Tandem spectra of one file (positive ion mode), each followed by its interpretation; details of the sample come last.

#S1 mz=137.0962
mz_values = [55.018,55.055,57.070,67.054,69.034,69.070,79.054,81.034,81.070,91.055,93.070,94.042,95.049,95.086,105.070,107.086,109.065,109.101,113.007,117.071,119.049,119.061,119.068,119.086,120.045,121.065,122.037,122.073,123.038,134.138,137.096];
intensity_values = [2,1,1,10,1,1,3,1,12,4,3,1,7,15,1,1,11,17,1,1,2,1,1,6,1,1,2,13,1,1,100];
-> The ion is C9H13O+. (p = 1.00). tR 14.6 min.
Annotated peaks: m/z 137.096 C9H13O+ (precursor) | m/z 122.073 C8H10O+• | m/z 121.065 C8H9O+ | m/z 119.086 C9H11+ | m/z 109.101 C8H13+ | m/z 109.065 C7H9O+ | m/z 107.086 C8H11+ | m/z 105.070 C8H9+ | m/z 95.086 C7H11+ | m/z 95.049 C6H7O+ | m/z 93.070 C7H9+ | m/z 91.055 C7H7+ | m/z 81.070 C6H9+ | m/z 81.034 C5H5O+ | m/z 79.054 C6H7+ | m/z 69.070 C5H9+ | m/z 69.034 C4H5O+ | m/z 67.054 C5H7+ | m/z 57.070 C4H9+ | m/z 55.055 C4H7+ | m/z 55.018 C3H3O+

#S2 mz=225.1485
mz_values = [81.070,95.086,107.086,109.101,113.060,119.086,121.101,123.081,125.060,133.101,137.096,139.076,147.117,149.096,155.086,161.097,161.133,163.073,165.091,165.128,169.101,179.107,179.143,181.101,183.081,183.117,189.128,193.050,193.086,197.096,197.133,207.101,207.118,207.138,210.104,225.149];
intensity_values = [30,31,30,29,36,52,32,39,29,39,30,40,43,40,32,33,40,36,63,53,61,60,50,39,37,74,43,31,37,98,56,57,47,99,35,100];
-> The ion is C13H21O3+. (p = 0.98). tR 14.6 min.
Annotated peaks: m/z 225.149 C13H21O3+ (precursor) | m/z 207.138 C13H19O2+ | m/z 189.128 C13H17O+ | m/z 179.143 C12H19O+ | m/z 179.107 C11H15O2+ | m/z 165.128 C11H17O+ | m/z 165.091 C10H13O2+ | m/z 161.133 C12H17+ | m/z 161.097 C11H13O+ | m/z 155.086 C12H11+ | m/z 149.096 C10H13O+ | m/z 147.117 C11H15+ | m/z 139.076 C8H11O2+ | m/z 137.096 C9H13O+ | m/z 133.101 C10H13+ | m/z 125.060 C7H9O2+ | m/z 123.081 C8H11O+ | m/z 121.101 C9H13+ | m/z 119.086 C9H11+ | m/z 113.060 C6H9O2+ | m/z 109.101 C8H13+ | m/z 107.086 C8H11+ | m/z 95.086 C7H11+ | m/z 81.070 C6H9+

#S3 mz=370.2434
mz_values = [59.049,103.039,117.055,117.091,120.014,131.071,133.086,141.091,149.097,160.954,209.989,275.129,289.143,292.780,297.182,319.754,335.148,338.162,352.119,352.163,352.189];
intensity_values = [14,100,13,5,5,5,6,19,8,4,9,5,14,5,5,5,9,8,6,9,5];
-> Ion C16H36NO8+, likely [M+NH4]+ of C16H32O8; structure open. Class: Carboxylic acids and derivatives. (p = 0.91). tR 14.6 min.
Annotated peaks: m/z 149.097 C10H13O+ | m/z 141.091 C8H13O2+ | m/z 133.086 C6H13O3+ | m/z 131.071 C6H11O3+ | m/z 117.091 C6H13O2+ | m/z 117.055 C5H9O3+ | m/z 103.039 C4H7O3+ | m/z 59.049 C3H7O+

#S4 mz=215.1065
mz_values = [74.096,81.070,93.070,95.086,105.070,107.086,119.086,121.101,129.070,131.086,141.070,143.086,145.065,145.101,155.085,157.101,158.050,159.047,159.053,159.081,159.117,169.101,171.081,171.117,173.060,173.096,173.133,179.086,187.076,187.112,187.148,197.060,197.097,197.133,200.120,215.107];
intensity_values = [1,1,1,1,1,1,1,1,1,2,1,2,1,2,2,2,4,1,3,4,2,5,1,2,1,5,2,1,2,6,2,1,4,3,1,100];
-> The ion is C14H15O2+. (p = 1.00). tR 14.9 min.
Annotated peaks: m/z 215.107 C14H15O2+ (precursor) | m/z 197.097 C14H13O+ | m/z 187.112 C13H15O+ | m/z 187.076 C12H11O2+ | m/z 179.086 C14H11+ | m/z 173.096 C12H13O+ | m/z 173.060 C11H9O2+ | m/z 171.117 C13H15+ | m/z 171.081 C12H11O+ | m/z 169.101 C13H13+ | m/z 159.117 C12H15+ | m/z 159.081 C11H11O+ | m/z 157.101 C12H13+ | m/z 155.085 C12H11+ | m/z 145.101 C11H13+ | m/z 145.065 C10H9O+ | m/z 143.086 C11H11+ | m/z 141.070 C11H9+ | m/z 131.086 C10H11+ | m/z 129.070 C10H9+ | m/z 119.086 C9H11+ | m/z 107.086 C8H11+ | m/z 105.070 C8H9+ | m/z 95.086 C7H11+ | m/z 93.070 C7H9+ | m/z 81.070 C6H9+

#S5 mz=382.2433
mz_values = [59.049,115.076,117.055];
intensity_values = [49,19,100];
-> Ion C17H36NO8+, likely [M+NH4]+ of C17H32O8; structure open. (p = 0.93). tR 15.0 min.
Annotated peaks: m/z 117.055 C5H9O3+ | m/z 115.076 C6H11O2+ | m/z 59.049 C3H7O+

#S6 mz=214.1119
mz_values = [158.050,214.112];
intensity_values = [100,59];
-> Ion C8H16N5S+, likely [M+H]+ of C8H15N5S; structure open. Class: Triazines. (p = 0.97). tR 15.0 min.
Candidates for C8H15N5S [M+H]+, with the chance of each: CSc1nc(N)nc(NC(C)(C)C)n1 (29%) | none of these (71%)

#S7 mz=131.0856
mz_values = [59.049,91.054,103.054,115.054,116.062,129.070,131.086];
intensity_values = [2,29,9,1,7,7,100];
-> The ion is C10H11+. Class: Benzene and substituted derivatives. (p = 1.00). tR 15.1 min.
Annotated peaks: m/z 131.086 C10H11+ (precursor) | m/z 116.062 C9H8+• | m/z 115.054 C9H7+ | m/z 103.054 C8H7+ | m/z 91.054 C7H7+

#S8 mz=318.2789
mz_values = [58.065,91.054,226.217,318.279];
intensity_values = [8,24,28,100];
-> The ion is C21H36NO+. Class: Benzene and substituted derivatives. (p = 1.00). tR 15.1 min.
Annotated peaks: m/z 318.279 C21H36NO+ (precursor) | m/z 226.217 C14H28NO+ | m/z 91.054 C7H7+ | m/z 58.065 C3H8N+

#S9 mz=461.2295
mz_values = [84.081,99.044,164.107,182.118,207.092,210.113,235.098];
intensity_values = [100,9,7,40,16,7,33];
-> The ion is C25H29N6O3+. Class: Benzene and substituted derivatives. (p = 0.96). tR 15.2 min.
Annotated peaks: m/z 235.098 C14H11N4+ | m/z 210.113 C11H16NO3+ | m/z 207.092 C14H11N2+ | m/z 182.118 C10H16NO2+ | m/z 164.107 C10H14NO+ | m/z 99.044 C5H7O2+ | m/z 84.081 C5H10N+

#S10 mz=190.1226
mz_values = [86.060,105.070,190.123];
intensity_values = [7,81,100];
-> The ion is C12H16NO+. (p = 1.00). tR 15.3 min.
Annotated peaks: m/z 190.123 C12H16NO+ (precursor) | m/z 105.070 C8H9+ | m/z 86.060 C4H8NO+

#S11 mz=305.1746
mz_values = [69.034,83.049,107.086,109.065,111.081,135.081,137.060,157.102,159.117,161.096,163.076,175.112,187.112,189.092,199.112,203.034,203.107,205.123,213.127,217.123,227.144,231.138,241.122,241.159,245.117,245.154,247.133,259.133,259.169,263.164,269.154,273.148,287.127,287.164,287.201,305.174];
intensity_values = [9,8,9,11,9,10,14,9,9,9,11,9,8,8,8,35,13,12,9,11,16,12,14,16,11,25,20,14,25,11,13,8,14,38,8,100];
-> The ion is C18H25O4+. (p = 0.99). tR 15.4 min.
Annotated peaks: m/z 305.174 C18H25O4+ (precursor) | m/z 287.164 C18H23O3+ | m/z 273.148 C17H21O3+ | m/z 269.154 C18H21O2+ | m/z 263.164 C16H23O3+ | m/z 259.169 C17H23O2+ | m/z 259.133 C16H19O3+ | m/z 247.133 C15H19O3+ | m/z 245.154 C16H21O2+ | m/z 245.117 C15H17O3+ | m/z 241.159 C17H21O+ | m/z 241.122 C16H17O2+ | m/z 231.138 C15H19O2+ | m/z 227.144 C16H19O+ | m/z 217.123 C14H17O2+ | m/z 213.127 C15H17O+ | m/z 205.123 C13H17O2+ | m/z 203.107 C13H15O2+ | m/z 199.112 C14H15O+ | m/z 189.092 C12H13O2+ | m/z 187.112 C13H15O+ | m/z 175.112 C12H15O+ | m/z 163.076 C10H11O2+ | m/z 161.096 C11H13O+ | m/z 159.117 C12H15+ | m/z 157.102 C12H13+ | m/z 137.060 C8H9O2+ | m/z 135.081 C9H11O+ | m/z 111.081 C7H11O+ | m/z 109.065 C7H9O+ | m/z 107.086 C8H11+ | m/z 83.049 C5H7O+ | m/z 69.034 C4H5O+

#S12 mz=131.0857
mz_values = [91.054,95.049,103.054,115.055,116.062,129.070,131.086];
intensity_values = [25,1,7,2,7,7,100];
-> The ion is C10H11+. (p = 1.00). tR 15.5 min.
Annotated peaks: m/z 131.086 C10H11+ (precursor) | m/z 116.062 C9H8+• | m/z 115.055 C9H7+ | m/z 103.054 C8H7+ | m/z 91.054 C7H7+

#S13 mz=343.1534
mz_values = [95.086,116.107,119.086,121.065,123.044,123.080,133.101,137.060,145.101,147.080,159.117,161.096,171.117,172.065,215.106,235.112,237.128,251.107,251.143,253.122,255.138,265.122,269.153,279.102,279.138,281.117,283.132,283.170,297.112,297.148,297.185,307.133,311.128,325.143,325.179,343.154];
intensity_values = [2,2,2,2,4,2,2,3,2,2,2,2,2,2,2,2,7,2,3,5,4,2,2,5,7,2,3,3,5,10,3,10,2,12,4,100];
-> The ion is C20H23O5+. (p = 1.00). tR 15.5 min.
Annotated peaks: m/z 343.154 C20H23O5+ (precursor) | m/z 325.143 C20H21O4+ | m/z 311.128 C19H19O4+ | m/z 307.133 C20H19O3+ | m/z 297.148 C19H21O3+ | m/z 297.112 C18H17O4+ | m/z 281.117 C18H17O3+ | m/z 279.138 C19H19O2+ | m/z 279.102 C18H15O3+ | m/z 269.153 C18H21O2+ | m/z 265.122 C18H17O2+ | m/z 255.138 C17H19O2+ | m/z 253.122 C17H17O2+ | m/z 251.143 C18H19O+ | m/z 251.107 C17H15O2+ | m/z 237.128 C17H17O+ | m/z 235.112 C17H15O+ | m/z 215.106 C14H15O2+ | m/z 171.117 C13H15+ | m/z 161.096 C11H13O+ | m/z 159.117 C12H15+ | m/z 147.080 C10H11O+ | m/z 145.101 C11H13+ | m/z 137.060 C8H9O2+ | m/z 133.101 C10H13+ | m/z 123.080 C8H11O+ | m/z 123.044 C7H7O2+ | m/z 121.065 C8H9O+ | m/z 119.086 C9H11+ | m/z 95.086 C7H11+

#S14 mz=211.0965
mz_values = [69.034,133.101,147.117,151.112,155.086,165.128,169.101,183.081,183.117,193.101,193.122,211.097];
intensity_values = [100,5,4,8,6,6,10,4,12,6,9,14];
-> The ion is C11H15O4+. (p = 0.97). tR 15.5 min.
Annotated peaks: m/z 211.097 C11H15O4+ (precursor) | m/z 133.101 C10H13+ | m/z 69.034 C4H5O+

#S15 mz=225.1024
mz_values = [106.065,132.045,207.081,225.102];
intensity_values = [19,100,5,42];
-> The ion is C14H13N2O+. (p = 1.00). tR 15.8 min.
Annotated peaks: m/z 225.102 C14H13N2O+ (precursor) | m/z 132.045 C8H6NO+ | m/z 106.065 C7H8N+

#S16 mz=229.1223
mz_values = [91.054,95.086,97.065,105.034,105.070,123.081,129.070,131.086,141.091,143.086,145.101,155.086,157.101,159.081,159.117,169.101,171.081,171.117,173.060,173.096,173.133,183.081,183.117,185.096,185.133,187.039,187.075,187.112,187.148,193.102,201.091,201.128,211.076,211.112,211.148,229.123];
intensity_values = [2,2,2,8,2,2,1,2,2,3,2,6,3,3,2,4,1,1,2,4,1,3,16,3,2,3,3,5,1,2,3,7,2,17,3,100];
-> The ion is C15H17O2+. (p = 1.00). tR 15.8 min.
Annotated peaks: m/z 229.123 C15H17O2+ (precursor) | m/z 211.112 C15H15O+ | m/z 201.128 C14H17O+ | m/z 201.091 C13H13O2+ | m/z 193.102 C15H13+ | m/z 187.112 C13H15O+ | m/z 187.075 C12H11O2+ | m/z 185.133 C14H17+ | m/z 185.096 C13H13O+ | m/z 183.117 C14H15+ | m/z 183.081 C13H11O+ | m/z 173.133 C13H17+ | m/z 173.096 C12H13O+ | m/z 173.060 C11H9O2+ | m/z 171.117 C13H15+ | m/z 171.081 C12H11O+ | m/z 169.101 C13H13+ | m/z 159.117 C12H15+ | m/z 159.081 C11H11O+ | m/z 157.101 C12H13+ | m/z 155.086 C12H11+ | m/z 145.101 C11H13+ | m/z 143.086 C11H11+ | m/z 141.091 C8H13O2+ | m/z 131.086 C10H11+ | m/z 129.070 C10H9+ | m/z 123.081 C8H11O+ | m/z 105.070 C8H9+ | m/z 105.034 C7H5O+ | m/z 97.065 C6H9O+ | m/z 95.086 C7H11+ | m/z 91.054 C7H7+

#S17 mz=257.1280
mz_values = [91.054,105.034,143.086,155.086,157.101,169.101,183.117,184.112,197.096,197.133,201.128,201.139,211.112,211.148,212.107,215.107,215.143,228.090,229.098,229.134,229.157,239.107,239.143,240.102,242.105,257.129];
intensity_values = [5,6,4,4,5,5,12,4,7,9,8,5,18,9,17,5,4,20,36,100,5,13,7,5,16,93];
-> The ion is C15H17N2O2+. (p = 1.00). tR 15.8 min.
Annotated peaks: m/z 257.129 C15H17N2O2+ (precursor) | m/z 242.105 C14H14N2O2+• | m/z 240.102 C15H14NO2+ | m/z 229.134 C14H17N2O+ | m/z 229.098 C13H13N2O2+ | m/z 228.090 C13H12N2O2+• | m/z 215.107 C14H15O2+ | m/z 212.107 C14H14NO+ | m/z 201.139 C13H17N2+ | m/z 201.128 C14H17O+ | m/z 197.096 C14H13O+ | m/z 184.112 C13H14N+ | m/z 183.117 C14H15+ | m/z 169.101 C13H13+ | m/z 157.101 C12H13+ | m/z 155.086 C12H11+ | m/z 143.086 C11H11+ | m/z 105.034 C7H5O+ | m/z 91.054 C7H7+

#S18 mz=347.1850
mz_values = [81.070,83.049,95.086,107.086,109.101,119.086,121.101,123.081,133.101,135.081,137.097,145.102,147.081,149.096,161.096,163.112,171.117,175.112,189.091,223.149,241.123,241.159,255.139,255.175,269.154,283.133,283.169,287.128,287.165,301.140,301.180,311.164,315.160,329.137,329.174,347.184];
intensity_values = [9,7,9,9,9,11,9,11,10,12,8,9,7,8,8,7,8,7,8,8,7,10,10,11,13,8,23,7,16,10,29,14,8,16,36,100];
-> The ion is C20H27O5+. (p = 1.00). tR 15.9 min.
Annotated peaks: m/z 347.184 C20H27O5+ (precursor) | m/z 329.174 C20H25O4+ | m/z 315.160 C19H23O4+ | m/z 311.164 C20H23O3+ | m/z 301.180 C19H25O3+ | m/z 287.165 C18H23O3+ | m/z 287.128 C17H19O4+ | m/z 283.169 C19H23O2+ | m/z 283.133 C18H19O3+ | m/z 269.154 C18H21O2+ | m/z 255.175 C18H23O+ | m/z 255.139 C17H19O2+ | m/z 241.159 C17H21O+ | m/z 241.123 C16H17O2+ | m/z 223.149 C17H19+ | m/z 189.091 C12H13O2+ | m/z 175.112 C12H15O+ | m/z 171.117 C13H15+ | m/z 163.112 C11H15O+ | m/z 161.096 C11H13O+ | m/z 149.096 C10H13O+ | m/z 147.081 C10H11O+ | m/z 145.102 C11H13+ | m/z 137.097 C9H13O+ | m/z 135.081 C9H11O+ | m/z 133.101 C10H13+ | m/z 123.081 C8H11O+ | m/z 121.101 C9H13+ | m/z 119.086 C9H11+ | m/z 109.101 C8H13+ | m/z 107.086 C8H11+ | m/z 95.086 C7H11+ | m/z 83.049 C5H7O+ | m/z 81.070 C6H9+

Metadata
MS platform: Q Exactive HF
Run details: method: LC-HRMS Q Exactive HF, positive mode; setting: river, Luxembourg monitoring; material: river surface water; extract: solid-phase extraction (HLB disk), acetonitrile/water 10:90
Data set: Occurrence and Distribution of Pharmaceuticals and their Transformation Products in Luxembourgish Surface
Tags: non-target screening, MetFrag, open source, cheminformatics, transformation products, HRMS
